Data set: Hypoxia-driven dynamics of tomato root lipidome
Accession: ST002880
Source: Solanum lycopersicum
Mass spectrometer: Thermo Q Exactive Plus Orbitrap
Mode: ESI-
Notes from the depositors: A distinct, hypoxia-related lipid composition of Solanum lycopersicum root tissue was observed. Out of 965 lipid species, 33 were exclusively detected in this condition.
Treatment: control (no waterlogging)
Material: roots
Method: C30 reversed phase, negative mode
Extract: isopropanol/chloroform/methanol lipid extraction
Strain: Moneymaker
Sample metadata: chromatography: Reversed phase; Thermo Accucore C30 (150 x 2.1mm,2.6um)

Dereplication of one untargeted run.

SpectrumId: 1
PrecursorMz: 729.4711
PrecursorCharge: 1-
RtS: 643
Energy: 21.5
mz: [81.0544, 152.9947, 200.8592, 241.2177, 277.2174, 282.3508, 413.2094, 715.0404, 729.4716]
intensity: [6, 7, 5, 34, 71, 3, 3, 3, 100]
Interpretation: Head-group and chain ions give phosphatidylglycerol (or its isomer BMP): PG 15:0_18:3, C39H71O10P, [M-H]-. Double-bond positions are not determined.
Peaks:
241.2177 C15H29O2-
277.2174 C18H29O2-
413.2094 C21H34O6P-
729.4716 C39H70O10P- precursor

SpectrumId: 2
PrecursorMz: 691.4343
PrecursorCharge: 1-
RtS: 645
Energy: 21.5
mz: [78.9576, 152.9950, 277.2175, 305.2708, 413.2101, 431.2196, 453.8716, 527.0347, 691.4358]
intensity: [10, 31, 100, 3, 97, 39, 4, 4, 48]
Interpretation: Lipid: PA 18:3_18:3 (C39H65O8P, [M-H]-).
Peaks:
152.9950 C3H6O5P-
277.2175 C18H29O2-
413.2101 C21H34O6P-
431.2196 C21H36O7P-
691.4358 C39H64O8P- precursor

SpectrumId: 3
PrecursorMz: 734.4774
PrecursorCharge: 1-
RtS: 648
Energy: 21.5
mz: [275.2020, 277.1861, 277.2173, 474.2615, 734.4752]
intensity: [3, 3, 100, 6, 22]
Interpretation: Level 3: PE 18:3_18:3 | C41H70NO8P | [M-H]-.
Peaks:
277.2173 C18H29O2-
474.2615 C23H41NO7P-
734.4752 C41H69NO8P- precursor

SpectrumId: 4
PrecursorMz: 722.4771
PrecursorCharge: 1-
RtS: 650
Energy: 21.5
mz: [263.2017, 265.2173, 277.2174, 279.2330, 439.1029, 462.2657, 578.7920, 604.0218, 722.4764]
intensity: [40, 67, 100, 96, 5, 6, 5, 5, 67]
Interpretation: Ion C40H69NO8P-, likely [M-H]- of C40H70NO8P; structure open. Likely class: Glycerophospholipids.
Peaks:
263.2017 C17H27O2-
265.2173 C17H29O2-
277.2174 C18H29O2-
279.2330 C18H31O2-
722.4764 C40H69NO8P- precursor

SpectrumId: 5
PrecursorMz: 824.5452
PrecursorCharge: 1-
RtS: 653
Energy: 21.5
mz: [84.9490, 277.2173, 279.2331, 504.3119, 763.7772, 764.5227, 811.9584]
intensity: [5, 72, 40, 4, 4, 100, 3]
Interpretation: Head-group and chain ions give phosphatidylcholine: PC 18:2_18:3, C44H78NO8P, [M+HCOO]-.
Peaks:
277.2173 C18H29O2-
279.2331 C18H31O2-
764.5227 C43H75NO8P- (C2H4O2 lost)

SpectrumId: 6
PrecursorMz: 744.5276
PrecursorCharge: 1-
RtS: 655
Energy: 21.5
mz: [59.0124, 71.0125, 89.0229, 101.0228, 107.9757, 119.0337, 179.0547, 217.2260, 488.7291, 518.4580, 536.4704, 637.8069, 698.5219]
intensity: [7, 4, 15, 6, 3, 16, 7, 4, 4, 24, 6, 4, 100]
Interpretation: Ion formula C40H74NO11-; adduct and structure open.
Peaks:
518.4580 C33H60NO3-
698.5219 C39H72NO9- (CH2O2 lost)

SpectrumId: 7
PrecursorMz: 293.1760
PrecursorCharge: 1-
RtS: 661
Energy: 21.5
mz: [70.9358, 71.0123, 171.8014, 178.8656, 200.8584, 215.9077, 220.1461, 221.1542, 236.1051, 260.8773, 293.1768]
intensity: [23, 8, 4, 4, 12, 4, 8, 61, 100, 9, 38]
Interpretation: Ion C17H25O4-, likely [M-H]- of C17H26O4; structure open.
Candidates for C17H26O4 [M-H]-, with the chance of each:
CC(C)(C)C1=CC(O)(CCC(=O)O)C=C(C(C)(C)C)C1=O (0.36)
CCOC(=O)C1=CC(O)(C(C)(C)C)C(=O)C(C(C)(C)C)=C1 (0.04)
(3,5-ditert-butyl-4-hydroxyphenyl) 3-hydroxypropanoate, CC(C)(C)c1cc(OC(=O)CCO)cc(C(C)(C)C)c1O (0.04)
other (0.56)
Peaks:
221.1542 C14H21O2- (C3H4O2 lost)
236.1051 C13H16O4-•
293.1768 C17H25O4- precursor

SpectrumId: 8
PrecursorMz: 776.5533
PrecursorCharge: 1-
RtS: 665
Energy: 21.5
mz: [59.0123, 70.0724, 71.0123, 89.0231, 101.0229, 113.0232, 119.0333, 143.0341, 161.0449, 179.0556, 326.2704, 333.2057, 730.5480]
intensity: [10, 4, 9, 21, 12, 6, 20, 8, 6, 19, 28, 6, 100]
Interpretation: Ion formula C41H78NO12-; adduct and structure open.
Peaks:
143.0341 C6H7O4-
161.0449 C6H9O5-
179.0556 C6H11O6-
326.2704 C19H36NO3-
730.5480 C40H76NO10- (CH2O2 lost)

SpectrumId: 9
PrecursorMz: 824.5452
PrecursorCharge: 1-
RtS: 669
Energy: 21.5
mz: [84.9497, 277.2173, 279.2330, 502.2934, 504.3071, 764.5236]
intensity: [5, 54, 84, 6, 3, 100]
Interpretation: Level 3: PC 18:2_18:3 | C44H78NO8P | [M+HCOO]-. Chain lengths come from the fragments; sn-positions and double-bond positions are open.
Peaks:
277.2173 C18H29O2-
279.2330 C18H31O2-
502.2934 C25H45NO7P-
764.5236 C43H75NO8P- (C2H4O2 lost)

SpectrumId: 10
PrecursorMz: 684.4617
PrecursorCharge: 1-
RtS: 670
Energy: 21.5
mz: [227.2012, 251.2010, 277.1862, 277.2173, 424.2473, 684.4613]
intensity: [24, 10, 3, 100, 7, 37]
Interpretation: [M-H]- of PE 14:0_18:3, C37H68NO8P (rule-based lipid annotation).
Peaks:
227.2012 C14H27O2-
251.2010 C16H27O2-
277.2173 C18H29O2-
424.2473 C19H39NO7P-
684.4613 C37H67NO8P- precursor

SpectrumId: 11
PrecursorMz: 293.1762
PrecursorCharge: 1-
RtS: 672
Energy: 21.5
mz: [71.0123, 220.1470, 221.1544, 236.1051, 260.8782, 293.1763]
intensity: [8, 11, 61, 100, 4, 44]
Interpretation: Ion C17H25O4-, likely [M-H]- of C17H26O4; structure open.
Candidates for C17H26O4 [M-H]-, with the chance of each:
CC(C)(C)C1=CC(O)(CCC(=O)O)C=C(C(C)(C)C)C1=O (0.37)
CCOC(=O)C1=CC(O)(C(C)(C)C)C(=O)C(C(C)(C)C)=C1 (0.04)
(3,5-ditert-butyl-4-hydroxyphenyl) 3-hydroxypropanoate, CC(C)(C)c1cc(OC(=O)CCO)cc(C(C)(C)C)c1O (0.04)
other (0.55)
Peaks:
220.1470 C14H20O2-•
221.1544 C14H21O2- (C3H4O2 lost)
236.1051 C13H16O4-•
293.1763 C17H25O4- precursor

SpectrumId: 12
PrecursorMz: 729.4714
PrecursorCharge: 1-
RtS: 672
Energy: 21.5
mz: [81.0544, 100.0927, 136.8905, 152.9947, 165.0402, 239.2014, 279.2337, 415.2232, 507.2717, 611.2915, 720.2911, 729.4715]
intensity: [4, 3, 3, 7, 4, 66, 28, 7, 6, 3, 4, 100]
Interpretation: Head-group and chain ions give phosphatidylglycerol (or its isomer BMP): PG 15:1_18:2, C39H71O10P, [M-H]-.
Peaks:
165.0402 C5H9O6-
239.2014 C15H27O2-
279.2337 C18H31O2-
507.2717 C24H44O9P-
729.4715 C39H70O10P- precursor

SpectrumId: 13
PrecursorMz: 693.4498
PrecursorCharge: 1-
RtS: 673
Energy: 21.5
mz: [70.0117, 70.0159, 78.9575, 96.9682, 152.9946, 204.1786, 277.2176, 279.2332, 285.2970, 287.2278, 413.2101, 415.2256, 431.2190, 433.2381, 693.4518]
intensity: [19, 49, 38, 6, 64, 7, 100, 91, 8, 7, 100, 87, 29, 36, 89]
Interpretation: Lipid: PA 18:2_18:3 (C39H67O8P, [M-H]-).
Peaks:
277.2176 C18H29O2-
279.2332 C18H31O2-
413.2101 C21H34O6P-
415.2256 C21H36O6P-
693.4518 C39H66O8P- precursor

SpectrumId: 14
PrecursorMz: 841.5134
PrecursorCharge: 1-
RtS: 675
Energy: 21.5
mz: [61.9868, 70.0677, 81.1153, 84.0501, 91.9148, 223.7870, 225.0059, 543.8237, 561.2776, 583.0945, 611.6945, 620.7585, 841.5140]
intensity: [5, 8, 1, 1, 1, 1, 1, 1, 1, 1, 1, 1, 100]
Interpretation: Lipid: SQDG 36:4 (C45H78O12S, [M-H]-). Sum composition; the individual chains are not resolved.

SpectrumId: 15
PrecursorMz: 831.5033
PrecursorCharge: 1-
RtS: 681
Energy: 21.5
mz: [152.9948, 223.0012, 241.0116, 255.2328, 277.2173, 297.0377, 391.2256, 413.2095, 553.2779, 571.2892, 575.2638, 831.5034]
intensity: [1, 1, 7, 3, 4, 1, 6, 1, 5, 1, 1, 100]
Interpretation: PI 16:0_18:3, C43H77O13P, [M-H]-; phosphatidylinositol by its class-specific fragments.
Peaks:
223.0012 C6H8O7P-
241.0116 C6H10O8P-
255.2328 C16H31O2-
277.2173 C18H29O2-
297.0377 C9H14O9P-
391.2256 C19H36O6P-
413.2095 C21H34O6P-
553.2779 C25H46O11P-
571.2892 C25H48O12P-
575.2638 C27H44O11P-
831.5034 C43H76O13P- precursor

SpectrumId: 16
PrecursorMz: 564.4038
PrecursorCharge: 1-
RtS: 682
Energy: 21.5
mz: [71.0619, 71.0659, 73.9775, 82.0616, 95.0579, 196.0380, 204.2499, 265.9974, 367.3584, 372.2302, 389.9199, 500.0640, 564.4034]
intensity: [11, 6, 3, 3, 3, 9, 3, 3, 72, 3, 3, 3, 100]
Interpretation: LPE 24:0, C29H60NO7P, [M-H]-; lysophosphatidylethanolamine by its class-specific fragments.
Peaks:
196.0380 C5H11NO5P-
367.3584 C24H47O2-
564.4034 C29H59NO7P- precursor

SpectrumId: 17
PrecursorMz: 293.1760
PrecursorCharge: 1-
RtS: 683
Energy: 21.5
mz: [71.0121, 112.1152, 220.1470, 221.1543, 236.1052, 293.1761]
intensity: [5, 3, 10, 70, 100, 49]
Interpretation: Ion C17H25O4-, likely [M-H]- of C17H26O4; structure open.
Candidates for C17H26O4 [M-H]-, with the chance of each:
CC(C)(C)C1=CC(O)(CCC(=O)O)C=C(C(C)(C)C)C1=O (0.37)
CCOC(=O)C1=CC(O)(C(C)(C)C)C(=O)C(C(C)(C)C)=C1 (0.04)
(3,5-ditert-butyl-4-hydroxyphenyl) 3-hydroxypropanoate, CC(C)(C)c1cc(OC(=O)CCO)cc(C(C)(C)C)c1O (0.04)
other (0.55)
Peaks:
221.1543 C14H21O2- (C3H4O2 lost)
236.1052 C13H16O4-•
293.1761 C17H25O4- precursor

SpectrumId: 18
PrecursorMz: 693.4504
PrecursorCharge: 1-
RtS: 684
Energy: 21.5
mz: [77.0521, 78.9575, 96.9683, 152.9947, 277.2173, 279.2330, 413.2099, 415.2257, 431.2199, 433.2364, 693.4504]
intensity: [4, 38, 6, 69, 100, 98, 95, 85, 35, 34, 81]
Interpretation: [M-H]- of PA 18:2_18:3, C39H67O8P (rule-based lipid annotation).
Peaks:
277.2173 C18H29O2-
279.2330 C18H31O2-
413.2099 C21H34O6P-
415.2257 C21H36O6P-
431.2199 C21H36O7P-
433.2364 C21H38O7P-
693.4504 C39H66O8P- precursor

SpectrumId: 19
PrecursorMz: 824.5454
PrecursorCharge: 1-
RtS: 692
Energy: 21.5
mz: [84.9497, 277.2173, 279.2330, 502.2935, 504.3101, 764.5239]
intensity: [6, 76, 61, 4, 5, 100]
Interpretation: Fragments are those of a phosphatidylcholine. Mass fits PC 18:2_18:3, C44H78NO8P, as [M+HCOO]-.
Peaks:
277.2173 C18H29O2-
279.2330 C18H31O2-
504.3101 C25H47NO7P-
764.5239 C43H75NO8P- (C2H4O2 lost)

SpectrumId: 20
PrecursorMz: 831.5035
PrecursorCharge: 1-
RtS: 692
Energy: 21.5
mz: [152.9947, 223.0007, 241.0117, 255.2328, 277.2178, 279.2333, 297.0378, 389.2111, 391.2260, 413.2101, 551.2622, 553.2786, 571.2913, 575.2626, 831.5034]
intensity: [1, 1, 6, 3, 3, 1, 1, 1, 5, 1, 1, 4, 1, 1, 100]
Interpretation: Head-group and chain ions give phosphatidylinositol: PI 16:0_18:3, C43H77O13P, [M-H]-.
Peaks:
223.0007 C6H8O7P-
241.0117 C6H10O8P-
255.2328 C16H31O2-
277.2178 C18H29O2-
279.2333 C18H31O2-
297.0378 C9H14O9P-
389.2111 C26H29O3-
391.2260 C19H36O6P-
413.2101 C21H34O6P-
551.2622 C25H44O11P-
553.2786 C25H46O11P-
575.2626 C27H44O11P-
831.5034 C43H76O13P- precursor

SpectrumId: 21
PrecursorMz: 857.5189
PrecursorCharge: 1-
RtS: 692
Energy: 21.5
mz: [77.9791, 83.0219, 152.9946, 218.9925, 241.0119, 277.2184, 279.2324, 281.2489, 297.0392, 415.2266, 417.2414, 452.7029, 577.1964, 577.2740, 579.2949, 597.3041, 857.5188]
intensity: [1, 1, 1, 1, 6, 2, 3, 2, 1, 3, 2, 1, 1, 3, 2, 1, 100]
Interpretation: PI 36:4, C45H79O13P, [M-H]-; phosphatidylinositol by its class-specific fragments.
Peaks:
241.0119 C6H10O8P-
279.2324 C18H31O2-
281.2489 C18H33O2-
415.2266 C21H36O6P-
417.2414 C21H38O6P-
579.2949 C27H48O11P-
597.3041 C27H50O12P-
857.5188 C45H78O13P- precursor

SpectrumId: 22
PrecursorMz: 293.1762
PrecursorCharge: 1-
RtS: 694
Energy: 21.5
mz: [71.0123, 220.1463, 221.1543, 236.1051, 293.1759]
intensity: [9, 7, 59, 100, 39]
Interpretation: Ion C17H25O4-, likely [M-H]- of C17H26O4; structure open.
Candidates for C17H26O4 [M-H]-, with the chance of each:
CC(C)(C)C1=CC(O)(CCC(=O)O)C=C(C(C)(C)C)C1=O (0.37)
CCOC(=O)C1=CC(O)(C(C)(C)C)C(=O)C(C(C)(C)C)=C1 (0.04)
(3,5-ditert-butyl-4-hydroxyphenyl) 3-hydroxypropanoate, CC(C)(C)c1cc(OC(=O)CCO)cc(C(C)(C)C)c1O (0.04)
other (0.55)
Peaks:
221.1543 C14H21O2- (C3H4O2 lost)
236.1051 C13H16O4-•
293.1759 C17H25O4- precursor

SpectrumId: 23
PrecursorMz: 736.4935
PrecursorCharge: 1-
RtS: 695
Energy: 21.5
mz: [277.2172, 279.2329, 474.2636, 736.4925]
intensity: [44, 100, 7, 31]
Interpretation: [M-H]- of PE 18:2_18:3, C41H72NO8P (rule-based lipid annotation).
Peaks:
277.2172 C18H29O2-
279.2329 C18H31O2-
474.2636 C23H41NO7P-
736.4925 C41H71NO8P- precursor

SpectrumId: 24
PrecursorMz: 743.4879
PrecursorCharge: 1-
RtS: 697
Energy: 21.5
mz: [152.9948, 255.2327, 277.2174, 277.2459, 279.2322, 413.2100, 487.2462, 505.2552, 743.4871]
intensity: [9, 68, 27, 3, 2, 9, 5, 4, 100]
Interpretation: Fragments are those of a phosphatidylglycerol (or its isomer BMP). Mass fits PG 16:0_18:3, C40H73O10P, as [M-H]-. Double-bond positions are not determined.
Peaks:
255.2327 C16H31O2-
277.2174 C18H29O2-
413.2100 C21H34O6P-
487.2462 C24H40O8P-
743.4871 C40H72O10P- precursor

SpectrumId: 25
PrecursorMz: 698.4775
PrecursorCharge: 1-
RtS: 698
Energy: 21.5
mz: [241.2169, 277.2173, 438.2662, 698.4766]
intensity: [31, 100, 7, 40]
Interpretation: [M-H]- of PE 15:0_18:3, C38H70NO8P (rule-based lipid annotation).
Peaks:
241.2169 C15H29O2-
277.2173 C18H29O2-
698.4766 C38H69NO8P- precursor
